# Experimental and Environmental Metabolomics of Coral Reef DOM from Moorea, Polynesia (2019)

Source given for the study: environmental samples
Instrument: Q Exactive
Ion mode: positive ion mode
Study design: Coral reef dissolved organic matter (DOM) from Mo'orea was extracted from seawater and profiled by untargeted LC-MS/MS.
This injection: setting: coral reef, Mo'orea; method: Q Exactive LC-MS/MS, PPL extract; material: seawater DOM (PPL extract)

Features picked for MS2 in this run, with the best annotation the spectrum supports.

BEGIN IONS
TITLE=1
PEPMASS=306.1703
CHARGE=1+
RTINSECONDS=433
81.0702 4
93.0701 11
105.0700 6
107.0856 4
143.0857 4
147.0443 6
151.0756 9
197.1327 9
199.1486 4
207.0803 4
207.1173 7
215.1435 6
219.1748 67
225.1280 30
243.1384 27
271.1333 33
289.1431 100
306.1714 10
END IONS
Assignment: Composition C17H24NO4+; not identified further. Confidence 1.00.
Peak formulas, by exact mass: 306.1714: precursor; 289.1431: C17H21O4+ (NH3 lost); 271.1333: C17H19O3+ (H2O + NH3 lost); 243.1384: C16H19O2+ (CH5NO2 lost); 225.1280: C16H17O+ (CH7NO3 lost); 219.1748: C15H23O+ (C2HNO3 lost); 215.1435: C15H19O+ (C2H5NO3 lost); 207.1173: C16H15+ (CH9NO4 lost); 207.0803: C15H11O+ (C2H13NO3 lost); 197.1327: C15H17+; 151.0756: C9H11O2+; 147.0443: C9H7O2+; 105.0700: C8H9+; 93.0701: C7H9+; 81.0702: C6H9+

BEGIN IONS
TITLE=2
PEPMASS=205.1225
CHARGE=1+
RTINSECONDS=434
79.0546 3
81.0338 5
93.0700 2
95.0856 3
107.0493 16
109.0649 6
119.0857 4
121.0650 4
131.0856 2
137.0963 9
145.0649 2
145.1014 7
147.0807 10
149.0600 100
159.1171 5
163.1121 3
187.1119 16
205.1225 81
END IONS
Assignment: Composition C13H17O2+; not identified further. Confidence 1.00.
Peak formulas, by exact mass: 205.1225: precursor; 187.1119: C13H15O+ (H2O lost); 159.1171: C12H15+ (CH2O2 lost); 149.0600: C9H9O2+ (C4H8 lost); 147.0807: C10H11O+ (C3H6O lost); 145.1014: C11H13+ (C2H4O2 lost); 137.0963: C9H13O+ (C4H4O lost); 119.0857: C9H11+ (C4H6O2 lost); 109.0649: C7H9O+ (C6H8O lost); 107.0493: C7H7O+ (C6H10O lost); 81.0338: C5H5O+

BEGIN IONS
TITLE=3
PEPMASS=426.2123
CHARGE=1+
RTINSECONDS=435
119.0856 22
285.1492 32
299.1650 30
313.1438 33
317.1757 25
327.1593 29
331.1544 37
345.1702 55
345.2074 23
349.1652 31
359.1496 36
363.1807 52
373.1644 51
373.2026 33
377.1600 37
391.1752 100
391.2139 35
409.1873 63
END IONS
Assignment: C21H32NO8+; most likely C21H28O8 as [M+NH4]+. No structure assigned. Confidence 0.95.
Peak formulas, by exact mass: 409.1873: C21H29O8+ (NH3 lost); 391.1752: C21H27O7+ (H2O + NH3 lost); 377.1600: C20H25O7+ (CH7NO lost); 373.1644: C21H25O6+ (2 H2O + NH3 lost); 363.1807: C20H27O6+ (CH5NO2 lost); 359.1496: C20H23O6+ (CH9NO2 lost); 349.1652: C19H25O6+ (C2H7NO2 lost); 345.1702: C20H25O5+ (CH7NO3 lost); 331.1544: C19H23O5+ (C2H9NO3 lost); 327.1593: C20H23O4+ (CH9NO4 lost); 317.1757: C19H25O4+; 313.1438: C19H21O4+; 299.1650: C19H23O3+; 285.1492: C18H21O3+; 119.0856: C9H11+

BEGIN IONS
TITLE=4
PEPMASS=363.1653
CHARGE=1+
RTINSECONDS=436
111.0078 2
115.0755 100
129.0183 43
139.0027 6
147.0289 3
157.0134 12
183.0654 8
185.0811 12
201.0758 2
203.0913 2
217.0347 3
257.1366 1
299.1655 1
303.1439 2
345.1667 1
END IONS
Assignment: Composition C16H27O9+; not identified further. Class: Carboxylic acids and derivatives. Confidence 1.00.
Peak formulas, by exact mass: 185.0811: C9H13O4+; 183.0654: C9H11O4+; 157.0134: C6H5O5+; 129.0183: C5H5O4+; 115.0755: C6H11O2+

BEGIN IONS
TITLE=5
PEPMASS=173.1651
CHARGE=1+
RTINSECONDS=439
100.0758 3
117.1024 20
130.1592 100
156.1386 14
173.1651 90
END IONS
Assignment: C9H21N2O+; most likely C9H20N2O as [M+H]+. No structure assigned. Class: Organic carbonic acids and derivatives. Confidence 0.99.
Peak formulas, by exact mass: 173.1651: precursor; 156.1386: C9H18NO+ (NH3 lost); 130.1592: C8H20N+ (HNCO lost); 117.1024: C5H13N2O+ (C4H8 lost)
Chance of each structure for C9H20N2O [M+H]+: 1,1-dibutylurea, CCCCN(CCCC)C(N)=O (46%); something else (54%)

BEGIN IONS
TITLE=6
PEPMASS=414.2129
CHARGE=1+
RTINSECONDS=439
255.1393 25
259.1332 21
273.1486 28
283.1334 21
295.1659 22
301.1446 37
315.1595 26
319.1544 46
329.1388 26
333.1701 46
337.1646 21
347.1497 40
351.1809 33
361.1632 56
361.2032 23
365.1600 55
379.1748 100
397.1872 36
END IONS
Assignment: C20H32NO8+; most likely C20H28O8 as [M+NH4]+. No structure assigned. Confidence 0.96.
Peak formulas, by exact mass: 397.1872: C20H29O8+ (NH3 lost); 379.1748: C20H27O7+ (H2O + NH3 lost); 365.1600: C19H25O7+ (CH7NO lost); 351.1809: C19H27O6+ (CH5NO2 lost); 347.1497: C19H23O6+ (CH9NO2 lost); 337.1646: C18H25O6+ (C2H7NO2 lost); 333.1701: C19H25O5+ (CH7NO3 lost); 329.1388: C19H21O5+ (CH11NO3 lost); 319.1544: C18H23O5+ (C2H9NO3 lost); 315.1595: C19H23O4+ (CH9NO4 lost); 301.1446: C18H21O4+; 283.1334: C18H19O3+; 273.1486: C17H21O3+

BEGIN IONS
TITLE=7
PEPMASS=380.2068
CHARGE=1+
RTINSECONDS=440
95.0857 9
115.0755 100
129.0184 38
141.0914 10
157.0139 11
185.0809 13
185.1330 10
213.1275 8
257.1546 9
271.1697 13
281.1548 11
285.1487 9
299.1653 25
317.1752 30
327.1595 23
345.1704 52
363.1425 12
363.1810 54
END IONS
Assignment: C20H30NO6+; most likely C20H26O6 as [M+NH4]+. No structure assigned. Confidence 0.98.
Peak formulas, by exact mass: 363.1810: C20H27O6+ (NH3 lost); 345.1704: C20H25O5+ (H2O + NH3 lost); 327.1595: C20H23O4+ (2 H2O + NH3 lost); 317.1752: C19H25O4+ (CH5NO2 lost); 299.1653: C19H23O3+ (CH7NO3 lost); 285.1487: C18H21O3+ (C2H9NO3 lost); 281.1548: C19H21O2+ (CH9NO4 lost); 271.1697: C18H23O2+; 257.1546: C17H21O2+; 213.1275: C15H17O+; 185.1330: C14H17+; 185.0809: C9H13O4+; 157.0139: C6H5O5+; 141.0914: C8H13O2+; 129.0184: C5H5O4+; 115.0755: C6H11O2+; 95.0857: C7H11+

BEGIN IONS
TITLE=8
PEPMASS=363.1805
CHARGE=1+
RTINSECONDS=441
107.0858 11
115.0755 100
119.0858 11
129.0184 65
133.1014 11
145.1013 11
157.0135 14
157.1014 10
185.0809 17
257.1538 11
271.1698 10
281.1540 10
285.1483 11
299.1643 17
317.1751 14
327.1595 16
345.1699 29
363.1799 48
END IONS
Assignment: Composition C20H27O6+; not identified further. Confidence 1.00.
Peak formulas, by exact mass: 363.1799: precursor; 345.1699: C20H25O5+ (H2O lost); 327.1595: C20H23O4+ (2 H2O lost); 317.1751: C19H25O4+ (CH2O2 lost); 299.1643: C19H23O3+ (CH2O2 + H2O lost); 285.1483: C18H21O3+ (C2H6O3 lost); 281.1540: C19H21O2+ (CH6O4 lost); 271.1698: C18H23O2+ (C2H4O4 lost); 257.1538: C17H21O2+; 185.0809: C9H13O4+; 157.1014: C12H13+; 157.0135: C6H5O5+; 145.1013: C11H13+; 133.1014: C10H13+; 129.0184: C5H5O4+; 119.0858: C9H11+; 115.0755: C6H11O2+; 107.0858: C8H11+

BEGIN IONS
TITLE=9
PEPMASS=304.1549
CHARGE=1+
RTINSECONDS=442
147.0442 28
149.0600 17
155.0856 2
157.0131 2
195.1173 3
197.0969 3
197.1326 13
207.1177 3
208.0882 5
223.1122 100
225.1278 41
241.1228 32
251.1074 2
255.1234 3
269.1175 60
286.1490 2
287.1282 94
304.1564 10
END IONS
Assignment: C17H22NO4+; most likely C17H18O4 as [M+NH4]+. No structure assigned. Confidence 0.95.
Peak formulas, by exact mass: 304.1564: precursor; 287.1282: C17H19O4+ (NH3 lost); 269.1175: C17H17O3+ (H2O + NH3 lost); 241.1228: C16H17O2+ (CH5NO2 lost); 225.1278: C16H17O+ (CH5NO3 lost); 223.1122: C16H15O+ (CH7NO3 lost); 197.1326: C15H17+; 149.0600: C9H9O2+; 147.0442: C9H7O2+

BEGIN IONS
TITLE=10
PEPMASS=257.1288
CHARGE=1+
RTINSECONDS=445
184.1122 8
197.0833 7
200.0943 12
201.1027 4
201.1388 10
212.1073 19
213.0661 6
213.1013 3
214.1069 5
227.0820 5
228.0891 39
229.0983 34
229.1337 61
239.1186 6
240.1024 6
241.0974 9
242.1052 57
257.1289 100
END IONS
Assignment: Composition C15H17N2O2+; not identified further. Confidence 1.00.
Peak formulas, by exact mass: 257.1289: precursor; 242.1052: C14H14N2O2+•; 241.0974: C14H13N2O2+ (CH4 lost); 240.1024: C15H14NO2+ (NH3 lost); 239.1186: C15H15N2O+ (H2O lost); 229.1337: C14H17N2O+ (CO lost); 229.0983: C13H13N2O2+ (C2H4 lost); 228.0891: C13H12N2O2+•; 227.0820: C13H11N2O2+ (C2H6 lost); 213.0661: C12H9N2O2+ (C3H8 lost); 212.1073: C14H14NO+ (CH3NO lost); 201.1388: C13H17N2+ (C2O2 lost); 201.1027: C12H13N2O+ (C3H4O lost); 200.0943: C12H12N2O+•; 197.0833: C13H11NO+•; 184.1122: C13H14N+ (C2H3NO2 lost)

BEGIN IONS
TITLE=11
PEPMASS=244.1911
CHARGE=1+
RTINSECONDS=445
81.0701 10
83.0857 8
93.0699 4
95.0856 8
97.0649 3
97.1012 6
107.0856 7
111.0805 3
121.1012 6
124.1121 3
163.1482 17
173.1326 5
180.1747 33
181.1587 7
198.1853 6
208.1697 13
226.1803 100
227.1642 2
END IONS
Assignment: C13H26NO3+; most likely C13H25NO3 as [M+H]+. No structure assigned. Class: Fatty Acyls. Confidence 0.99.
Peak formulas, by exact mass: 226.1803: C13H24NO2+ (H2O lost); 208.1697: C13H22NO+ (2 H2O lost); 198.1853: C12H24NO+ (CH2O2 lost); 181.1587: C12H21O+ (CH5NO2 lost); 180.1747: C12H22N+ (CH2O2 + H2O lost); 173.1326: C13H17+ (H9NO3 lost); 163.1482: C12H19+ (CH7NO3 lost); 121.1012: C9H13+; 107.0856: C8H11+; 97.1012: C7H13+; 95.0856: C7H11+; 83.0857: C6H11+; 81.0701: C6H9+
Chance of each structure for C13H25NO3 [M+H]+: 13-amino-13-oxotridecanoic acid, NC(=O)CCCCCCCCCCCC(=O)O (in silico) (21%); something else (79%)

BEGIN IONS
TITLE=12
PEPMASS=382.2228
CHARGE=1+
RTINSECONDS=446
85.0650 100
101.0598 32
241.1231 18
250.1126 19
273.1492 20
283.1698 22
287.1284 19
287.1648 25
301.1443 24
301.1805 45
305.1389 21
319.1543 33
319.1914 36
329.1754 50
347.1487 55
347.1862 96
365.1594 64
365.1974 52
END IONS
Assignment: C20H32NO6+; most likely C20H28O6 as [M+NH4]+. No structure assigned. Confidence 0.99.
Peak formulas, by exact mass: 365.1974: C20H29O6+ (NH3 lost); 347.1862: C20H27O5+ (H2O + NH3 lost); 329.1754: C20H25O4+ (2 H2O + NH3 lost); 319.1914: C19H27O4+ (CH5NO2 lost); 319.1543: C18H23O5+ (C2H9NO lost); 305.1389: C17H21O5+ (C3H11NO lost); 301.1805: C19H25O3+ (CH7NO3 lost); 301.1443: C18H21O4+ (C2H11NO2 lost); 287.1648: C18H23O3+ (C2H9NO3 lost); 287.1284: C17H19O4+ (C3H13NO2 lost); 283.1698: C19H23O2+ (CH9NO4 lost); 273.1492: C17H21O3+; 101.0598: C5H9O2+; 85.0650: C5H9O+

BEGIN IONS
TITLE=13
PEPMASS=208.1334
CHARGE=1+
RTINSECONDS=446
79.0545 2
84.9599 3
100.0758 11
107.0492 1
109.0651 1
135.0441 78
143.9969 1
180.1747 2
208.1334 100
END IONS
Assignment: Composition C12H18NO2+; not identified further. Confidence 1.00.
Peak formulas, by exact mass: 208.1334: precursor; 135.0441: C8H7O2+ (C4H11N lost); 100.0758: C5H10NO+

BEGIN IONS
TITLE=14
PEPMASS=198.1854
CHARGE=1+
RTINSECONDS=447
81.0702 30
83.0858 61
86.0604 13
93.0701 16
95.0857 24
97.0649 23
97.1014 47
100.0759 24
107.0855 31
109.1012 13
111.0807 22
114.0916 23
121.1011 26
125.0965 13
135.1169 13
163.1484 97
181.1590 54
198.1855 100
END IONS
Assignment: Composition C12H24NO+; not identified further. Confidence 1.00.
Peak formulas, by exact mass: 198.1855: precursor; 181.1590: C12H21O+ (NH3 lost); 163.1484: C12H19+ (H2O + NH3 lost); 135.1169: C10H15+ (C2H9NO lost); 125.0965: C8H13O+ (C4H11N lost); 121.1011: C9H13+ (C3H11NO lost); 114.0916: C6H12NO+ (C6H12 lost); 111.0807: C7H11O+ (C5H13N lost); 109.1012: C8H13+ (C4H11NO lost); 107.0855: C8H11+ (C4H13NO lost); 100.0759: C5H10NO+ (C7H14 lost); 97.1014: C7H13+; 97.0649: C6H9O+; 95.0857: C7H11+; 93.0701: C7H9+; 86.0604: C4H8NO+; 83.0858: C6H11+; 81.0702: C6H9+

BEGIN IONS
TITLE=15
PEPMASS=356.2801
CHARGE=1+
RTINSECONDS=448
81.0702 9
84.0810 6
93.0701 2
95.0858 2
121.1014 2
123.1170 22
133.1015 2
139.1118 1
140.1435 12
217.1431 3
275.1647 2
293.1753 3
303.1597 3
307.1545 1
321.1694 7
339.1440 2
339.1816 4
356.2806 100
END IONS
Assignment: C20H38NO4+; most likely C20H37NO4 as [M+H]+. No structure assigned. Confidence 0.97.
Peak formulas, by exact mass: 356.2806: precursor; 217.1431: C11H21O4+; 140.1435: C9H18N+; 139.1118: C9H15O+; 133.1015: C10H13+; 123.1170: C9H15+; 121.1014: C9H13+; 95.0858: C7H11+; 93.0701: C7H9+; 84.0810: C5H10N+; 81.0702: C6H9+

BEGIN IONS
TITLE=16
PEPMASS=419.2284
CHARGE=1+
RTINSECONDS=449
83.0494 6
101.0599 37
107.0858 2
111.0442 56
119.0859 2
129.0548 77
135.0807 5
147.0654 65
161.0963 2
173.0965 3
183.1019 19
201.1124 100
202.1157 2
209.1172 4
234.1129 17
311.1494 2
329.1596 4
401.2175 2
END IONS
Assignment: Formula C20H34O9, ion [M+H]+. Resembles (AA-BD)2 linear (O=C(O)CCCCC(=O)OCCCCOC(=O)CCCCC(=O)OCCCCO) but not peak for peak; possibly an isomer.
Peak formulas, by exact mass: 401.2175: C20H33O8+ (H2O lost); 329.1596: C16H25O7+ (C4H10O2 lost); 201.1124: C10H17O4+; 183.1019: C10H15O3+; 147.0654: C6H11O4+; 129.0548: C6H9O3+; 111.0442: C6H7O2+; 101.0599: C5H9O2+; 83.0494: C5H7O+

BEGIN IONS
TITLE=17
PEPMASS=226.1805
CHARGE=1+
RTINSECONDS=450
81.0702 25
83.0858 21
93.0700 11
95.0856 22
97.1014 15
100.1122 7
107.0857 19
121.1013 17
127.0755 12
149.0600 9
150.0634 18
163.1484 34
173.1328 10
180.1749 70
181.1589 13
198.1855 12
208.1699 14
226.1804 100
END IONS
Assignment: Composition C13H24NO2+; not identified further. Confidence 1.00.
Peak formulas, by exact mass: 226.1804: precursor; 208.1699: C13H22NO+ (H2O lost); 198.1855: C12H24NO+ (CO lost); 181.1589: C12H21O+ (CH3NO lost); 180.1749: C12H22N+ (CH2O2 lost); 173.1328: C13H17+ (2 H2O + NH3 lost); 163.1484: C12H19+ (CH5NO2 lost); 127.0755: C7H11O2+ (C6H13N lost); 121.1013: C9H13+; 107.0857: C8H11+; 100.1122: C6H14N+; 97.1014: C7H13+; 95.0856: C7H11+; 93.0700: C7H9+; 83.0858: C6H11+; 81.0702: C6H9+
Chance of each structure: 13-amino-13-oxotridecanoic acid, NC(=O)CCCCCCCCCCCC(=O)O as [M+H-H2O]+ (in silico) (9%); azacyclotetradecane-2,14-dione, O=C1CCCCCCCCCCCC(=O)N1 as [M+H]+ (3%); 12-(methylamino)-12-oxododecanoic acid, CNC(=O)CCCCCCCCCCC(=O)O as [M+H-H2O]+ (3%); something else (85%)

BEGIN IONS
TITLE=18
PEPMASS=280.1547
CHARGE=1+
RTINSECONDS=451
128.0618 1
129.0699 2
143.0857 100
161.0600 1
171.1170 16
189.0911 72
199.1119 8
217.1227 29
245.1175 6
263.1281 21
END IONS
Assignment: C15H22NO4+; most likely C15H18O4 as [M+NH4]+. No structure assigned. Confidence 0.99.
Peak formulas, by exact mass: 263.1281: C15H19O4+ (NH3 lost); 245.1175: C15H17O3+ (H2O + NH3 lost); 217.1227: C14H17O2+ (CH5NO2 lost); 199.1119: C14H15O+ (CH7NO3 lost); 189.0911: C12H13O2+ (C3H9NO2 lost); 171.1170: C13H15+; 143.0857: C11H11+

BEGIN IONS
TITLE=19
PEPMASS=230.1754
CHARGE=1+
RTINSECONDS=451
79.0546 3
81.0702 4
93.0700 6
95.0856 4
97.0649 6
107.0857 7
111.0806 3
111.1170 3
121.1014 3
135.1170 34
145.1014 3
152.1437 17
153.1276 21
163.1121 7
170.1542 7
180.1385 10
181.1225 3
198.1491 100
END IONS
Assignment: C12H24NO3+; most likely C12H23NO3 as [M+H]+. No structure assigned. Class: Fatty Acyls. Confidence 1.00.
Peak formulas, by exact mass: 198.1491: C11H20NO2+ (CH4O lost); 180.1385: C11H18NO+ (CH6O2 lost); 170.1542: C10H20NO+ (C2H4O2 lost); 163.1121: C11H15O+ (CH9NO2 lost); 153.1276: C10H17O+ (C2H7NO2 lost); 152.1437: C10H18N+ (C2H6O3 lost); 135.1170: C10H15+ (C2H9NO3 lost); 107.0857: C8H11+; 97.0649: C6H9O+; 93.0700: C7H9+

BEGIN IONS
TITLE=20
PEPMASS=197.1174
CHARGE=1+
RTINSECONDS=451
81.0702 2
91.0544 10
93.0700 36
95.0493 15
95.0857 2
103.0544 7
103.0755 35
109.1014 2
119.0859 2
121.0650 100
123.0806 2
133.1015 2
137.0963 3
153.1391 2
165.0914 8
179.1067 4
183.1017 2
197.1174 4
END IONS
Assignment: Composition C11H17O3+; not identified further. Confidence 1.00.
Peak formulas, by exact mass: 197.1174: precursor; 165.0914: C10H13O2+ (CH4O lost); 121.0650: C8H9O+ (C3H8O2 lost); 103.0755: C5H11O2+ (C6H6O lost); 103.0544: C8H7+ (C3H10O3 lost); 95.0493: C6H7O+; 93.0700: C7H9+; 91.0544: C7H7+

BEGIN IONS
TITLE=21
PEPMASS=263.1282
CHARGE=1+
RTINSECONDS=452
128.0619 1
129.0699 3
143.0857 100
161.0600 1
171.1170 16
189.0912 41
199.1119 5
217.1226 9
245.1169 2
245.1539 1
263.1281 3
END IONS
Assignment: Composition C15H19O4+; not identified further. Confidence 1.00.
Peak formulas, by exact mass: 263.1281: precursor; 217.1226: C14H17O2+ (CH2O2 lost); 199.1119: C14H15O+ (CH2O2 + H2O lost); 189.0912: C12H13O2+ (C3H6O2 lost); 171.1170: C13H15+ (C2H4O4 lost); 143.0857: C11H11+

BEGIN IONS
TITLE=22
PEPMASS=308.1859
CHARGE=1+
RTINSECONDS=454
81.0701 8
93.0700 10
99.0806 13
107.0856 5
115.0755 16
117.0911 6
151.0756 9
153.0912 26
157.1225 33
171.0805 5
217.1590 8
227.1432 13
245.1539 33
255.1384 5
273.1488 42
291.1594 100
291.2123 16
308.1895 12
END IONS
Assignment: C17H26NO4+; most likely C17H22O4 as [M+NH4]+. No structure assigned. Confidence 0.95.
Peak formulas, by exact mass: 308.1895: precursor; 291.1594: C17H23O4+ (NH3 lost); 273.1488: C17H21O3+ (H2O + NH3 lost); 255.1384: C17H19O2+ (2 H2O + NH3 lost); 245.1539: C16H21O2+ (CH5NO2 lost); 227.1432: C16H19O+ (CH7NO3 lost); 217.1590: C15H21O+ (C2H5NO3 lost); 157.1225: C9H17O2+; 153.0912: C9H13O2+; 151.0756: C9H11O2+; 117.0911: C6H13O2+; 115.0755: C6H11O2+; 107.0856: C8H11+; 99.0806: C6H11O+; 93.0700: C7H9+; 81.0701: C6H9+

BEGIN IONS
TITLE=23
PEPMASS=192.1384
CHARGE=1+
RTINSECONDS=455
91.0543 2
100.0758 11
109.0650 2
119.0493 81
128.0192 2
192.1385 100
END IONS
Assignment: Best structure, with high confidence: DEET, CCN(CC)C(=O)c1cccc(C)c1 (C12H17NO, [M+H]+). Class: Benzene and substituted derivatives. Confidence 0.94.
Peak formulas, by exact mass: 192.1385: precursor; 119.0493: C8H7O+ (piece *C(=O)c1cccc(C)c1); 100.0758: C5H10NO+ (piece *C(=O)N(CC)CC)
Chance of each structure for C12H17NO [M+H]+: DEET, CCN(CC)C(=O)c1cccc(C)c1 (94%); something else (6%)

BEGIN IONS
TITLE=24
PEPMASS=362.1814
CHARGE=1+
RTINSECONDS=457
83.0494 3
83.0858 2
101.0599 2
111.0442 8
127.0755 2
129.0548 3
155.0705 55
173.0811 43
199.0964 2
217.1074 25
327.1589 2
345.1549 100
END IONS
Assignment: C16H28NO8+; most likely C16H24O8 as [M+NH4]+. No structure assigned. Class: Carboxylic acids and derivatives. Confidence 0.99.
Peak formulas, by exact mass: 345.1549: C16H25O8+ (NH3 lost); 217.1074: C10H17O5+; 173.0811: C8H13O4+; 155.0705: C8H11O3+; 111.0442: C6H7O2+
Chance of each structure for C16H24O8 [M+NH4]+: 1,4,11,14-tetraoxacycloicosane-5,10,15,20-tetrone, O=C1CCCCC(=O)OCCOC(=O)CCCCC(=O)OCCO1 (44%); 1,6,11,16-tetraoxacycloicosane-2,5,12,15-tetrone, O=C1CCC(=O)OCCCCOC(=O)CCC(=O)OCCCCO1 (3%); something else (53%)

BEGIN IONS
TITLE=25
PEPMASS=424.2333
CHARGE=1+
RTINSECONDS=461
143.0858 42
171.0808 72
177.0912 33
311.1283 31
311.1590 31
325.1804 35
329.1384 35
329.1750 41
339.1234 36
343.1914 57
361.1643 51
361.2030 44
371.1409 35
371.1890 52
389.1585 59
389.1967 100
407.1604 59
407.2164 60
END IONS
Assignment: C22H34NO7+; most likely C22H30O7 as [M+NH4]+. No structure assigned. Confidence 0.93.
Peak formulas, by exact mass: 389.1967: C22H29O6+ (H2O + NH3 lost); 361.1643: C20H25O6+ (C2H9NO lost); 343.1914: C21H27O4+ (CH7NO3 lost); 329.1750: C20H25O4+ (C2H9NO3 lost); 329.1384: C19H21O5+ (C3H13NO2 lost); 325.1804: C21H25O3+ (CH9NO4 lost); 311.1283: C19H19O4+; 177.0912: C11H13O2+; 171.0808: C12H11O+; 143.0858: C11H11+

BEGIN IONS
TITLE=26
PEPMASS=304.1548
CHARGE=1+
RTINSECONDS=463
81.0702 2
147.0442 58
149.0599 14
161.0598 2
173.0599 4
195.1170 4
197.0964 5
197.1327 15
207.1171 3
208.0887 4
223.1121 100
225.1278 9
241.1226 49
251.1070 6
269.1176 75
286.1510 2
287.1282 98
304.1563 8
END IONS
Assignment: C17H22NO4+; most likely C17H18O4 as [M+NH4]+. No structure assigned. Confidence 0.96.
Peak formulas, by exact mass: 304.1563: precursor; 287.1282: C17H19O4+ (NH3 lost); 269.1176: C17H17O3+ (H2O + NH3 lost); 251.1070: C17H15O2+ (2 H2O + NH3 lost); 241.1226: C16H17O2+ (CH5NO2 lost); 225.1278: C16H17O+ (CH5NO3 lost); 223.1121: C16H15O+ (CH7NO3 lost); 197.1327: C15H17+; 197.0964: C14H13O+; 173.0599: C11H9O2+; 149.0599: C9H9O2+; 147.0442: C9H7O2+

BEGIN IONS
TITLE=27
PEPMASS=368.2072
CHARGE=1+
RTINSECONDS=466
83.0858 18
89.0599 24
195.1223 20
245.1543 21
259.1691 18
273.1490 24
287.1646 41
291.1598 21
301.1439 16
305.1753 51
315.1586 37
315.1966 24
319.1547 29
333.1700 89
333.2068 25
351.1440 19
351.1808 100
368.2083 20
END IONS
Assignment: C19H30NO6+; most likely C19H26O6 as [M+NH4]+. No structure assigned. Confidence 0.97.
Peak formulas, by exact mass: 368.2083: precursor; 351.1808: C19H27O6+ (NH3 lost); 333.1700: C19H25O5+ (H2O + NH3 lost); 319.1547: C18H23O5+ (CH7NO lost); 315.1586: C19H23O4+ (2 H2O + NH3 lost); 305.1753: C18H25O4+ (CH5NO2 lost); 301.1439: C18H21O4+ (CH9NO2 lost); 291.1598: C17H23O4+ (C2H7NO2 lost); 287.1646: C18H23O3+ (CH7NO3 lost); 273.1490: C17H21O3+ (C2H9NO3 lost); 259.1691: C17H23O2+; 245.1543: C16H21O2+; 195.1223: C8H19O5+; 89.0599: C4H9O2+; 83.0858: C6H11+

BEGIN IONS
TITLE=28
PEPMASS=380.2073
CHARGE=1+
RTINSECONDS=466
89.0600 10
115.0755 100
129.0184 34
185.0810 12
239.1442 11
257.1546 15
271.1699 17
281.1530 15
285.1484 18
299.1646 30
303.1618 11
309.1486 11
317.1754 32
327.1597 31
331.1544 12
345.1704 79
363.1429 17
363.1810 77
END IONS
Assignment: C20H30NO6+; most likely C20H26O6 as [M+NH4]+. No structure assigned. Confidence 0.98.
Peak formulas, by exact mass: 363.1810: C20H27O6+ (NH3 lost); 345.1704: C20H25O5+ (H2O + NH3 lost); 331.1544: C19H23O5+ (CH7NO lost); 327.1597: C20H23O4+ (2 H2O + NH3 lost); 317.1754: C19H25O4+ (CH5NO2 lost); 309.1486: C20H21O3+ (H9NO3 lost); 299.1646: C19H23O3+ (CH7NO3 lost); 285.1484: C18H21O3+ (C2H9NO3 lost); 281.1530: C19H21O2+ (CH9NO4 lost); 271.1699: C18H23O2+; 257.1546: C17H21O2+; 239.1442: C17H19O+; 185.0810: C9H13O4+; 129.0184: C5H5O4+; 115.0755: C6H11O2+; 89.0600: C4H9O2+

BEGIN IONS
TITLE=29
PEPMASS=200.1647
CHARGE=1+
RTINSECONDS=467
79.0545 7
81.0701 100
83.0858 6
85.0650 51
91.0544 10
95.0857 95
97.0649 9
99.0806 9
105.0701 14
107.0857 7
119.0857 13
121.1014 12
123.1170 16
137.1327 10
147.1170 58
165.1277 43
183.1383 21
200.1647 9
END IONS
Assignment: Composition C11H22NO2+; not identified further. Confidence 0.96.
Peak formulas, by exact mass: 200.1647: precursor; 183.1383: C11H19O2+ (NH3 lost); 165.1277: C11H17O+ (H2O + NH3 lost); 147.1170: C11H15+ (2 H2O + NH3 lost); 137.1327: C10H17+ (CH5NO2 lost); 123.1170: C9H15+ (C2H7NO2 lost); 121.1014: C9H13+ (C2H9NO2 lost); 119.0857: C9H11+ (C2H11NO2 lost); 107.0857: C8H11+ (C3H11NO2 lost); 105.0701: C8H9+ (C3H13NO2 lost); 99.0806: C6H11O+; 97.0649: C6H9O+; 95.0857: C7H11+; 91.0544: C7H7+; 85.0650: C5H9O+; 83.0858: C6H11+; 81.0701: C6H9+; 79.0545: C6H7+
